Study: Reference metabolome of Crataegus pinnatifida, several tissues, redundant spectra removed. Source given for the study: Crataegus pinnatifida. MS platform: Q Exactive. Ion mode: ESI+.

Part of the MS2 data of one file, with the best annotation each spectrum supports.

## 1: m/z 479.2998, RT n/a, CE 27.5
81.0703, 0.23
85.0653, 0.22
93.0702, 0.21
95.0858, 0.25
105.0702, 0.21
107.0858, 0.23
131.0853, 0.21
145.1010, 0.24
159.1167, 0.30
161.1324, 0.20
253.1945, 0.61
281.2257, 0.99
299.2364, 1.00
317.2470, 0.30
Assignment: Composition C27H43O7+; not identified further. Confidence 0.95.
Peak formulas, by exact mass: 81.0703: C6H9+; 85.0653: C5H9O+; 93.0702: C7H9+; 95.0858: C7H11+; 105.0702: C8H9+; 107.0858: C8H11+; 131.0853: C10H11+; 145.1010: C11H13+; 159.1167: C12H15+; 161.1324: C12H17+; 253.1945: C19H25+; 281.2257: C21H29+ loss of C6H14O7; 299.2364: C21H31O+ loss of C6H12O6; 317.2470: C21H33O2+ loss of C6H10O5

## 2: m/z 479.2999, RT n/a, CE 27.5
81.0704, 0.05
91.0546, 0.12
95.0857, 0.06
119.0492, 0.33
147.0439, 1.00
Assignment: Composition C27H43O7+; not identified further. Confidence 1.00.
Peak formulas, by exact mass: 81.0704: C6H9+; 91.0546: C7H7+; 95.0857: C7H11+; 119.0492: C8H7O+; 147.0439: C9H7O2+

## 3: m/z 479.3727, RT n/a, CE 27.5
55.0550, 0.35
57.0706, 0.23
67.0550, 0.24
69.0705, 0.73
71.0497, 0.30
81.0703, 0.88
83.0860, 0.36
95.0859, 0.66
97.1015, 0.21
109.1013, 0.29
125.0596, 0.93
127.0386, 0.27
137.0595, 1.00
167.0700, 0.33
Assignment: Ion C29H51O5+, likely [M+H]+ of C29H50O5; structure open. Confidence 0.79.
Peak formulas, by exact mass: 55.0550: C4H7+; 57.0706: C4H9+; 67.0550: C5H7+; 69.0705: C5H9+; 71.0497: C4H7O+; 81.0703: C6H9+; 83.0860: C6H11+; 95.0859: C7H11+; 97.1015: C7H13+; 109.1013: C8H13+; 125.0596: C7H9O2+; 127.0386: C6H7O3+; 137.0595: C8H9O2+; 167.0700: C9H11O3+

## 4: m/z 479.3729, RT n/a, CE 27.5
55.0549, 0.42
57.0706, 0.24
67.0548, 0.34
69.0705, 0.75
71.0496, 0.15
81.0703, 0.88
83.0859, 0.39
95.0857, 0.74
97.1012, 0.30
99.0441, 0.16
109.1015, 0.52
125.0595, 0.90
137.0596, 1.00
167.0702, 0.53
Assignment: Composition C29H51O5+; not identified further. Confidence 0.98.
Peak formulas, by exact mass: 55.0549: C4H7+; 57.0706: C4H9+; 67.0548: C5H7+; 69.0705: C5H9+; 71.0496: C4H7O+; 81.0703: C6H9+; 83.0859: C6H11+; 95.0857: C7H11+; 97.1012: C7H13+; 99.0441: C5H7O2+; 109.1015: C8H13+; 125.0595: C7H9O2+; 137.0596: C8H9O2+; 167.0702: C9H11O3+

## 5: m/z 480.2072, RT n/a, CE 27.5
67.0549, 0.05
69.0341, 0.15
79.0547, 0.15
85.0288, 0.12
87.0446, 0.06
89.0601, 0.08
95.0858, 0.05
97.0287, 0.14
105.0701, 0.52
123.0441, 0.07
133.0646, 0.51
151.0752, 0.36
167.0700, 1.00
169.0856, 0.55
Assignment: Ion C20H34NO12+, likely [M+NH4]+ of C20H30O12; structure open. Confidence 0.99.
Peak formulas, by exact mass: 67.0549: C5H7+; 69.0341: C4H5O+; 79.0547: C6H7+; 85.0288: C4H5O2+; 87.0446: C4H7O2+; 89.0601: C4H9O2+; 95.0858: C7H11+; 97.0287: C5H5O2+; 105.0701: C8H9+; 123.0441: C7H7O2+; 133.0646: C9H9O+; 151.0752: C9H11O2+; 167.0700: C9H11O3+; 169.0856: C9H13O3+

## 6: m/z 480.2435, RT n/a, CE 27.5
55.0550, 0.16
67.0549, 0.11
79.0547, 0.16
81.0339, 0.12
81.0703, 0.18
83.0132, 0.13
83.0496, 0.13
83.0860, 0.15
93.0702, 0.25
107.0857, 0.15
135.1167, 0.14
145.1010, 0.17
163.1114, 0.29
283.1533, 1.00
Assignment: Ion C21H38NO11+, likely [M+NH4]+ of C21H34O11; structure open. Confidence 0.95.
Peak formulas, by exact mass: 55.0550: C4H7+; 67.0549: C5H7+; 79.0547: C6H7+; 81.0339: C5H5O+; 81.0703: C6H9+; 83.0132: C4H3O2+; 83.0496: C5H7O+; 83.0860: C6H11+; 93.0702: C7H9+; 107.0857: C8H11+; 135.1167: C10H15+; 145.1010: C11H13+; 163.1114: C11H15O+; 283.1533: C15H23O5+ loss of C6H15NO6

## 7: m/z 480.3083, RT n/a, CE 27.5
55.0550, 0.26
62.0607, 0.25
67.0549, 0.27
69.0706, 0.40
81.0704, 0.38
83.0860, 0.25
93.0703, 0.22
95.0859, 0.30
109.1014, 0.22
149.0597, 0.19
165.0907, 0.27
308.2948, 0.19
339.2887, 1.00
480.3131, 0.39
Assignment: Level 3: LPE 18:1 | C23H46NO7P | [M+H]+.
Peak formulas, by exact mass: 55.0550: C4H7+; 62.0607: C2H8NO+; 67.0549: C5H7+; 69.0706: C5H9+; 81.0704: C6H9+; 83.0860: C6H11+; 93.0703: C7H9+; 95.0859: C7H11+; 109.1014: C8H13+; 149.0597: C9H9O2+; 165.0907: C10H13O2+; 308.2948: C20H38NO+ loss of C3H9O6P; 339.2887: C21H39O3+ loss of C2H8NO4P; 480.3131: C23H47NO7P+ (precursor)

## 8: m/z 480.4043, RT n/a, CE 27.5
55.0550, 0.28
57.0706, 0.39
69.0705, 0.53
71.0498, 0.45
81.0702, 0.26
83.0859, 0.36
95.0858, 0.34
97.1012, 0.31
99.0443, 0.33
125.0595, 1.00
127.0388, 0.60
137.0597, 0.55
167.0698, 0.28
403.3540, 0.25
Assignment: Ion C29H54NO4+, likely [M+NH4]+ of C29H50O4; structure open. Confidence 0.91.
Peak formulas, by exact mass: 55.0550: C4H7+; 57.0706: C4H9+; 69.0705: C5H9+; 71.0498: C4H7O+; 81.0702: C6H9+; 83.0859: C6H11+; 95.0858: C7H11+; 97.1012: C7H13+; 99.0443: C5H7O2+; 125.0595: C7H9O2+; 127.0388: C6H7O3+; 137.0597: C8H9O2+; 167.0698: C9H11O3+
Ranked candidates for C29H50O4 [M+NH4]+: Alpha-Tocospiro A, CC(=O)C1(O)C(C)=C(C)C(=O)C12CCC(C)(CCCC(C)CCCC(C)CCCC(C)C)O2 0.28; CC(=O)C12OC(C)(CCCC(C)CCCC(C)CCCC(C)C)CCC1(O)C(=O)C(C)=C2C 0.05; something else 0.67

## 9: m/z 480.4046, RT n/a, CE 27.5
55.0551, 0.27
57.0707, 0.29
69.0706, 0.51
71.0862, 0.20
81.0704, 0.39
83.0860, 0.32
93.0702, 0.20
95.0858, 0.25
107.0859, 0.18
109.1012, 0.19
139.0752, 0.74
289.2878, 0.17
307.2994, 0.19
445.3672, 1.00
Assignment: Ion C29H54NO4+, likely [M+NH4]+ of C29H50O4; structure open. Confidence 0.99.
Peak formulas, by exact mass: 55.0551: C4H7+; 57.0707: C4H9+; 69.0706: C5H9+; 71.0862: C5H11+; 81.0704: C6H9+; 83.0860: C6H11+; 93.0702: C7H9+; 95.0858: C7H11+; 107.0859: C8H11+; 109.1012: C8H13+; 139.0752: C8H11O2+; 307.2994: C21H39O+ loss of C8H15NO3; 445.3672: C29H49O3+ loss of H2O + NH3

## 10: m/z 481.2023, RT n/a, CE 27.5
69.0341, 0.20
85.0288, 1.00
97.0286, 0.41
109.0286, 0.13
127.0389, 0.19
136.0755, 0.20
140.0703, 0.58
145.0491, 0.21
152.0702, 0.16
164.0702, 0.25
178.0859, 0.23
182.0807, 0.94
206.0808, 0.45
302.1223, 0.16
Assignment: Ion C19H33N2O12+, likely [M+NH4]+ of C19H29NO12; structure open. Confidence 0.95.
Peak formulas, by exact mass: 69.0341: C4H5O+; 85.0288: C4H5O2+; 97.0286: C5H5O2+; 109.0286: C6H5O2+; 127.0389: C6H7O3+; 136.0755: C8H10NO+; 140.0703: C7H10NO2+; 145.0491: C6H9O4+; 152.0702: C8H10NO2+; 164.0702: C9H10NO2+; 178.0859: C10H12NO2+; 182.0807: C9H12NO3+; 206.0808: C11H12NO3+

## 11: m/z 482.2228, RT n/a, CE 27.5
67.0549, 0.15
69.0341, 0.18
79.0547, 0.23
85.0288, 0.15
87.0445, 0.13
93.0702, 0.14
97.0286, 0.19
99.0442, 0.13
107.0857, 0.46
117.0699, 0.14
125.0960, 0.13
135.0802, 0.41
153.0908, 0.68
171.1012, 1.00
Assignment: Ion C20H36NO12+, likely [M+NH4]+ of C20H32O12; structure open. Confidence 0.99.
Peak formulas, by exact mass: 67.0549: C5H7+; 69.0341: C4H5O+; 79.0547: C6H7+; 85.0288: C4H5O2+; 87.0445: C4H7O2+; 93.0702: C7H9+; 97.0286: C5H5O2+; 99.0442: C5H7O2+; 107.0857: C8H11+; 117.0699: C9H9+; 125.0960: C8H13O+; 135.0802: C9H11O+; 153.0908: C9H13O2+; 171.1012: C9H15O3+

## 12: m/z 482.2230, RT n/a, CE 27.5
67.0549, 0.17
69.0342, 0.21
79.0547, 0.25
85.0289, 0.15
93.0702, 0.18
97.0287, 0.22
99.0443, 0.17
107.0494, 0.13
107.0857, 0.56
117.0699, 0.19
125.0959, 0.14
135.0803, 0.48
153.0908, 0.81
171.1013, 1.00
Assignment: Ion C20H36NO12+, likely [M+NH4]+ of C20H32O12; structure open. Confidence 0.99.
Peak formulas, by exact mass: 67.0549: C5H7+; 69.0342: C4H5O+; 79.0547: C6H7+; 85.0289: C4H5O2+; 93.0702: C7H9+; 97.0287: C5H5O2+; 99.0443: C5H7O2+; 107.0494: C7H7O+; 107.0857: C8H11+; 117.0699: C9H9+; 125.0959: C8H13O+; 135.0803: C9H11O+; 153.0908: C9H13O2+; 171.1013: C9H15O3+

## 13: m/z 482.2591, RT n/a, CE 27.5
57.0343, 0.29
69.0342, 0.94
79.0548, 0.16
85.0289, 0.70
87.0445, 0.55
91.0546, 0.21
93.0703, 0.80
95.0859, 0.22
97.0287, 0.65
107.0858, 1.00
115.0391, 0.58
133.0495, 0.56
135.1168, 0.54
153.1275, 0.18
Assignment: Ion C21H40NO11+, likely [M+NH4]+ of C21H36O11; structure open. Confidence 0.96.
Peak formulas, by exact mass: 57.0343: C3H5O+; 69.0342: C4H5O+; 79.0548: C6H7+; 85.0289: C4H5O2+; 87.0445: C4H7O2+; 91.0546: C7H7+; 93.0703: C7H9+; 95.0859: C7H11+; 97.0287: C5H5O2+; 107.0858: C8H11+; 115.0391: C5H7O3+; 133.0495: C5H9O4+; 135.1168: C10H15+; 153.1275: C10H17O+

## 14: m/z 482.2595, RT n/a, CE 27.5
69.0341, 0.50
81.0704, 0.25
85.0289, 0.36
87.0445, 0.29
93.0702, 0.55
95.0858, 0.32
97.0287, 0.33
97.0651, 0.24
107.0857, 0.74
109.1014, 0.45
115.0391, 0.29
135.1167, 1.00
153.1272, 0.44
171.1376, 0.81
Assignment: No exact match. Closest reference: a known compound, CC(O)C=CC1C(C)CC(OC2OC(COC3OCC(O)(CO)C3O)C(O)C(O)C2O)CC1(C)C ([M+NH4]+ 524.3065), shifted by -42.0470 (-C3H6). Likely C21H36O11, observed as [M+NH4]+. The link is tentative.
Peak formulas, by exact mass: 69.0341: C4H5O+; 81.0704: C6H9+; 85.0289: C4H5O2+; 87.0445: C4H7O2+; 93.0702: C7H9+; 95.0858: C7H11+; 97.0287: C5H5O2+; 107.0857: C8H11+; 109.1014: C8H13+; 115.0391: C5H7O3+; 135.1167: C10H15+; 153.1272: C10H17O+; 171.1376: C10H19O2+

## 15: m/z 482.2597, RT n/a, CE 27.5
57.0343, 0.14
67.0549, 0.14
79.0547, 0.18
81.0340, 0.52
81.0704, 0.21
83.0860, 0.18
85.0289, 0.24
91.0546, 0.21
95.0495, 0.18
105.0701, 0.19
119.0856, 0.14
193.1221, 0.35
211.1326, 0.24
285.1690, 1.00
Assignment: Ion C21H40NO11+, likely [M+NH4]+ of C21H36O11; structure open. Confidence 0.95.
Peak formulas, by exact mass: 57.0343: C3H5O+; 67.0549: C5H7+; 79.0547: C6H7+; 81.0340: C5H5O+; 81.0704: C6H9+; 83.0860: C6H11+; 85.0289: C4H5O2+; 91.0546: C7H7+; 95.0495: C6H7O+; 105.0701: C8H9+; 119.0856: C9H11+; 193.1221: C12H17O2+; 211.1326: C12H19O3+; 285.1690: C15H25O5+ loss of C6H15NO6

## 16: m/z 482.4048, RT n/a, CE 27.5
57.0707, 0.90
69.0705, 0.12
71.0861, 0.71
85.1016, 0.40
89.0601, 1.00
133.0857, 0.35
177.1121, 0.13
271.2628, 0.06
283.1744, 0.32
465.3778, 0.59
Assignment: Ion C25H56NO7+, likely [M+NH4]+ of C25H52O7; structure open. Confidence 0.98.
Peak formulas, by exact mass: 57.0707: C4H9+; 69.0705: C5H9+; 71.0861: C5H11+; 85.1016: C6H13+; 283.1744: C12H27O7+ loss of C13H29N; 465.3778: C25H53O7+ loss of NH3
Ranked candidates for C25H52O7 [M+NH4]+: CCCCCCCCCCCCCOCCOCCOCCOCCOCCOCCO 0.30; CC(C)CCCCCCCCCCOCCOCCOCCOCCOCCOCCO 0.11; something else 0.59

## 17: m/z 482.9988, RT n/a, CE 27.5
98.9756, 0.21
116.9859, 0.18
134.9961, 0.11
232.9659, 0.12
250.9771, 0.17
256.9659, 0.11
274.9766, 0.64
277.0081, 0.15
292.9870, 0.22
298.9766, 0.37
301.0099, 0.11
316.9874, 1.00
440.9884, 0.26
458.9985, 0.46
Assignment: Not annotated.

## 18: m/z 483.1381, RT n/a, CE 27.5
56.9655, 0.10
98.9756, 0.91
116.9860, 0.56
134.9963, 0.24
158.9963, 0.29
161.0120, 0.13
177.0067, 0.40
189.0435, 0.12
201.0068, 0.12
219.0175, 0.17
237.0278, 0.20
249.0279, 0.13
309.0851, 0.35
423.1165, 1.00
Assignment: Unassigned.

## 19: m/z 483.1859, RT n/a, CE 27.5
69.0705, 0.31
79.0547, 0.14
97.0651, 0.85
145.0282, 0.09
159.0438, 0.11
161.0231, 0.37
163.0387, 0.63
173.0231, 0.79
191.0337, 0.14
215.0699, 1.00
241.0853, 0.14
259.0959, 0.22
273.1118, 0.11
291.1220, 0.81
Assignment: Ion C23H31O11+, likely [M+H]+ of C23H30O11; structure open. Confidence 0.92.
Peak formulas, by exact mass: 69.0705: C5H9+; 79.0547: C6H7+; 97.0651: C6H9O+; 145.0282: C9H5O2+; 159.0438: C10H7O2+; 161.0231: C9H5O3+; 163.0387: C9H7O3+; 191.0337: C10H7O4+; 215.0699: C13H11O3+; 241.0853: C15H13O3+; 259.0959: C15H15O4+; 273.1118: C16H17O4+; 291.1220: C16H19O5+ loss of C7H12O6

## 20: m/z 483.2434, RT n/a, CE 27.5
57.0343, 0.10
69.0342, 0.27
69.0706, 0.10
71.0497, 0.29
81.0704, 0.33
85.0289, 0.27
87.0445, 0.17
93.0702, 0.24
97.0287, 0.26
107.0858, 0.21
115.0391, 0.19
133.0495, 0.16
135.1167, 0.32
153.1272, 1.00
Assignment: Composition C21H39O12+; not identified further. Confidence 1.00.
Peak formulas, by exact mass: 57.0343: C3H5O+; 69.0342: C4H5O+; 69.0706: C5H9+; 71.0497: C4H7O+; 81.0704: C6H9+; 85.0289: C4H5O2+; 87.0445: C4H7O2+; 93.0702: C7H9+; 97.0287: C5H5O2+; 107.0858: C8H11+; 115.0391: C5H7O3+; 133.0495: C5H9O4+; 135.1167: C10H15+; 153.1272: C10H17O+

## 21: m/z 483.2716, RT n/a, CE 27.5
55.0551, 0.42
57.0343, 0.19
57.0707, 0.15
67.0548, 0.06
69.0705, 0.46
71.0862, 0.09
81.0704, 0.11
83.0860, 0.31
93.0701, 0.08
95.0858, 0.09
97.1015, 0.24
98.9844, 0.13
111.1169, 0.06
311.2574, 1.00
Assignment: Ion C22H44O9P+, likely [M+H]+ of C22H43O9P; structure open. Confidence 0.98.
Peak formulas, by exact mass: 55.0551: C4H7+; 57.0343: C3H5O+; 57.0707: C4H9+; 67.0548: C5H7+; 69.0705: C5H9+; 71.0862: C5H11+; 81.0704: C6H9+; 83.0860: C6H11+; 93.0701: C7H9+; 95.0858: C7H11+; 97.1015: C7H13+; 98.9844: H4O4P+; 111.1169: C8H15+; 311.2574: C19H35O3+ loss of C3H9O6P

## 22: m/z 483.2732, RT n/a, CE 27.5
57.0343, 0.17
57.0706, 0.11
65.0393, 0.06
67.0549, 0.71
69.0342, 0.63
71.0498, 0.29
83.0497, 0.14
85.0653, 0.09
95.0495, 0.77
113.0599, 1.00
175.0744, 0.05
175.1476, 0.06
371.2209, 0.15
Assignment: Composition C29H39O6+; not identified further. Confidence 0.99.
Peak formulas, by exact mass: 57.0343: C3H5O+; 57.0706: C4H9+; 65.0393: C5H5+; 67.0549: C5H7+; 69.0342: C4H5O+; 71.0498: C4H7O+; 83.0497: C5H7O+; 85.0653: C5H9O+; 95.0495: C6H7O+; 113.0599: C6H9O2+; 175.1476: C13H19+; 371.2209: C23H31O4+ loss of C6H8O2

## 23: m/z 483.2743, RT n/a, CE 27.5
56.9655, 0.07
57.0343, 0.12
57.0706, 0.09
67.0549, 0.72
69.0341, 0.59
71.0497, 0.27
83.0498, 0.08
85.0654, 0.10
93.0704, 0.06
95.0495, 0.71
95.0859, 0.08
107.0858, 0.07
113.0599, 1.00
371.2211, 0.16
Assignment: Composition C29H39O6+; not identified further. Confidence 0.99.
Peak formulas, by exact mass: 57.0343: C3H5O+; 57.0706: C4H9+; 67.0549: C5H7+; 69.0341: C4H5O+; 71.0497: C4H7O+; 83.0498: C5H7O+; 85.0654: C5H9O+; 93.0704: C7H9+; 95.0495: C6H7O+; 95.0859: C7H11+; 107.0858: C8H11+; 113.0599: C6H9O2+; 371.2211: C23H31O4+ loss of C6H8O2

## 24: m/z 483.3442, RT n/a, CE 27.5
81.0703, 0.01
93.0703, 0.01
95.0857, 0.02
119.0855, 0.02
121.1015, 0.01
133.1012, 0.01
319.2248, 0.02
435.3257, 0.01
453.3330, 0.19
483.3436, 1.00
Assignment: Ion C29H48NaO4+, likely [M+Na]+ of C29H48O4; structure open. Confidence 0.95.
Peak formulas, by exact mass: 81.0703: C6H9+; 93.0703: C7H9+; 95.0857: C7H11+; 119.0855: C9H11+; 121.1015: C9H13+; 133.1012: C10H13+; 319.2248: C18H32NaO3+ loss of C11H16O; 453.3330: C28H46NaO3+ loss of CH2O; 483.3436: C29H48NaO4+ (precursor)
Ranked candidates for C29H48O4 [M+Na]+: Lexacalcitol, C=C1C(=CC=C2CCCC3(C)C2CCC3C(C)OCCCC(O)(CC)CC)CC(O)CC1O 0.15; C=C1C(=CC=C2CCCC3(C)C2CCC3C(C)CCCC(C)(O)C(C)CO)CC(O)CC1O 0.08; C=C1C(=CC=C2CCCC3(C)C2CCC3C(C)COCCCC(C)(C)O)CC(O)CC1CO 0.04; something else 0.73

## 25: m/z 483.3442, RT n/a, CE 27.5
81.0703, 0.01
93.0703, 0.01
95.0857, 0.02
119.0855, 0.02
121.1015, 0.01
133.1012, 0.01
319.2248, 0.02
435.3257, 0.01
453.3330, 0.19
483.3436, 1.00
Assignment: Ion C29H48NaO4+, likely [M+Na]+ of C29H48O4; structure open. Confidence 0.95.
Peak formulas, by exact mass: 81.0703: C6H9+; 93.0703: C7H9+; 95.0857: C7H11+; 119.0855: C9H11+; 121.1015: C9H13+; 133.1012: C10H13+; 319.2248: C18H32NaO3+ loss of C11H16O; 453.3330: C28H46NaO3+ loss of CH2O; 483.3436: C29H48NaO4+ (precursor)
Ranked candidates for C29H48O4 [M+Na]+: Lexacalcitol, C=C1C(=CC=C2CCCC3(C)C2CCC3C(C)OCCCC(O)(CC)CC)CC(O)CC1O 0.15; C=C1C(=CC=C2CCCC3(C)C2CCC3C(C)CCCC(C)(O)C(C)CO)CC(O)CC1O 0.08; C=C1C(=CC=C2CCCC3(C)C2CCC3C(C)COCCCC(C)(C)O)CC(O)CC1CO 0.04; something else 0.73

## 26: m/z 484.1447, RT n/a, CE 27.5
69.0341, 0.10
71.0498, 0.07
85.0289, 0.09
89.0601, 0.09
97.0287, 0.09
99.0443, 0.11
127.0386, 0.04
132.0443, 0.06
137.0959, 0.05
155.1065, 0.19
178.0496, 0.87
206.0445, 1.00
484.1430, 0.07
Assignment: Composition C21H26NO12+; not identified further. Confidence 0.93.
Peak formulas, by exact mass: 69.0341: C4H5O+; 71.0498: C4H7O+; 85.0289: C4H5O2+; 89.0601: C4H9O2+; 97.0287: C5H5O2+; 99.0443: C5H7O2+; 127.0386: C6H7O3+; 132.0443: C8H6NO+; 137.0959: C9H13O+; 155.1065: C9H15O2+; 178.0496: C9H8NO3+; 206.0445: C10H8NO4+; 484.1430: C21H26NO12+ (precursor)

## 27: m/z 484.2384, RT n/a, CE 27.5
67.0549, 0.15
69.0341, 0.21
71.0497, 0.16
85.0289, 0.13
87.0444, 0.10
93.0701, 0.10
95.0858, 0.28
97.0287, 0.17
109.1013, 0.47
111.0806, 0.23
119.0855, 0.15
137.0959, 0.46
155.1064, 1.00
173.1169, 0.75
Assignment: Level 3: related to the [M+NH4]+ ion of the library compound, CC1CCC2(O1)C(C)(C)CC(OC1OC(COC3OCC(O)(CO)C3O)C(O)C(O)C1O)CC2(C)O, with -C4H8 (-56.0626 Da). Ion C20H38NO12+, neutral C20H34O12. The scaffold is a hypothesis.
Peak formulas, by exact mass: 67.0549: C5H7+; 69.0341: C4H5O+; 71.0497: C4H7O+; 85.0289: C4H5O2+; 87.0444: C4H7O2+; 93.0701: C7H9+; 95.0858: C7H11+; 97.0287: C5H5O2+; 109.1013: C8H13+; 119.0855: C9H11+; 137.0959: C9H13O+; 155.1064: C9H15O2+; 173.1169: C9H17O3+

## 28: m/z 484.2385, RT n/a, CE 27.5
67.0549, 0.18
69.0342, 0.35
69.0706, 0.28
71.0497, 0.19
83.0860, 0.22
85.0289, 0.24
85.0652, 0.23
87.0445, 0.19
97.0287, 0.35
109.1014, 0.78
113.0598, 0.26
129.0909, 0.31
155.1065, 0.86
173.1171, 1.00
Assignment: Level 4: C20H34O12 | [M+NH4]+.
Peak formulas, by exact mass: 67.0549: C5H7+; 69.0342: C4H5O+; 69.0706: C5H9+; 71.0497: C4H7O+; 83.0860: C6H11+; 85.0289: C4H5O2+; 85.0652: C5H9O+; 87.0445: C4H7O2+; 97.0287: C5H5O2+; 109.1014: C8H13+; 113.0598: C6H9O2+; 129.0909: C7H13O2+; 155.1065: C9H15O2+; 173.1171: C9H17O3+

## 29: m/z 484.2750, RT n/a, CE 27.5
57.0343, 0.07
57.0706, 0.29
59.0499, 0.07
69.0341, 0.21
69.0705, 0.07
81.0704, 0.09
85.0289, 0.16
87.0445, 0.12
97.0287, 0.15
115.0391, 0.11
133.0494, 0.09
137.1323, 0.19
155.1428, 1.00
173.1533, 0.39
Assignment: Level 3: related to the [M+NH4]+ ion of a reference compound, CC1CCC2(O1)C(C)(C)CC(OC1OC(COC3OCC(O)(CO)C3O)C(O)C(O)C1O)CC2(C)O, with -C3H4O (-56.0262 Da). Likely C21H38O11, observed as [M+NH4]+. The scaffold is a hypothesis.
Peak formulas, by exact mass: 57.0343: C3H5O+; 59.0499: C3H7O+; 69.0341: C4H5O+; 69.0705: C5H9+; 81.0704: C6H9+; 85.0289: C4H5O2+; 87.0445: C4H7O2+; 97.0287: C5H5O2+; 115.0391: C5H7O3+; 133.0494: C5H9O4+; 137.1323: C10H17+; 155.1428: C10H19O+; 173.1533: C10H21O2+

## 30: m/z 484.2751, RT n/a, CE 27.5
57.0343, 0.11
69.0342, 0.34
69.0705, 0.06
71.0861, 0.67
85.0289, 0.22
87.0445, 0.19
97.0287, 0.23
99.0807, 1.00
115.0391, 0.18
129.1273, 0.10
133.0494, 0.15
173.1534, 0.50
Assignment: Ion C21H42NO11+, likely [M+NH4]+ of C21H38O11; structure open. Confidence 0.97.
Peak formulas, by exact mass: 57.0343: C3H5O+; 69.0342: C4H5O+; 69.0705: C5H9+; 71.0861: C5H11+; 85.0289: C4H5O2+; 87.0445: C4H7O2+; 97.0287: C5H5O2+; 99.0807: C6H11O+; 115.0391: C5H7O3+; 129.1273: C8H17O+; 133.0494: C5H9O4+; 173.1534: C10H21O2+

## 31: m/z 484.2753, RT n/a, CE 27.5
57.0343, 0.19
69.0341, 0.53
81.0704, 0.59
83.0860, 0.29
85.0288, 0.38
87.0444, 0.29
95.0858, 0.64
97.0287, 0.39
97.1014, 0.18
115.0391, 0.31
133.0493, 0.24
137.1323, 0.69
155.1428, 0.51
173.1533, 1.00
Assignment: Level 4: C21H38O11 | [M+NH4]+.
Peak formulas, by exact mass: 57.0343: C3H5O+; 69.0341: C4H5O+; 81.0704: C6H9+; 83.0860: C6H11+; 85.0288: C4H5O2+; 87.0444: C4H7O2+; 95.0858: C7H11+; 97.0287: C5H5O2+; 97.1014: C7H13+; 115.0391: C5H7O3+; 133.0493: C5H9O4+; 137.1323: C10H17+; 155.1428: C10H19O+; 173.1533: C10H21O2+

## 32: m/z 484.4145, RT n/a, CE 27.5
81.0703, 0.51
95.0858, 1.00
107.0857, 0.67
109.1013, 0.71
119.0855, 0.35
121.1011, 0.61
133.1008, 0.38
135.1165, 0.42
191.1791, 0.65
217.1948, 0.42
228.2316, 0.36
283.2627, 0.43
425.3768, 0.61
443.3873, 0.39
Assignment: Composition C32H54NO2+; not identified further. Likely class: Prenol lipids. Confidence 0.97.
Peak formulas, by exact mass: 81.0703: C6H9+; 95.0858: C7H11+; 107.0857: C8H11+; 109.1013: C8H13+; 119.0855: C9H11+; 121.1011: C9H13+; 133.1008: C10H13+; 135.1165: C10H15+; 191.1791: C14H23+; 217.1948: C16H25+; 228.2316: C14H30NO+; 283.2627: C18H35O2+; 425.3768: C30H49O+ loss of C2H5NO; 443.3873: C30H51O2+ loss of C2H3N

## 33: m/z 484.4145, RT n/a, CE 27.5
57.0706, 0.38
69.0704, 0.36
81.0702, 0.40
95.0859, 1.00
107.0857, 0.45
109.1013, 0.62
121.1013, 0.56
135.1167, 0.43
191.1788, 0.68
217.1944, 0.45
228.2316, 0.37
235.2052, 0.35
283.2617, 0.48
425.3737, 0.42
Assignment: Composition C32H54NO2+; not identified further. Confidence 0.97.
Peak formulas, by exact mass: 57.0706: C4H9+; 69.0704: C5H9+; 81.0702: C6H9+; 95.0859: C7H11+; 107.0857: C8H11+; 109.1013: C8H13+; 121.1013: C9H13+; 135.1167: C10H15+; 191.1788: C14H23+; 217.1944: C16H25+; 228.2316: C14H30NO+; 235.2052: C16H27O+
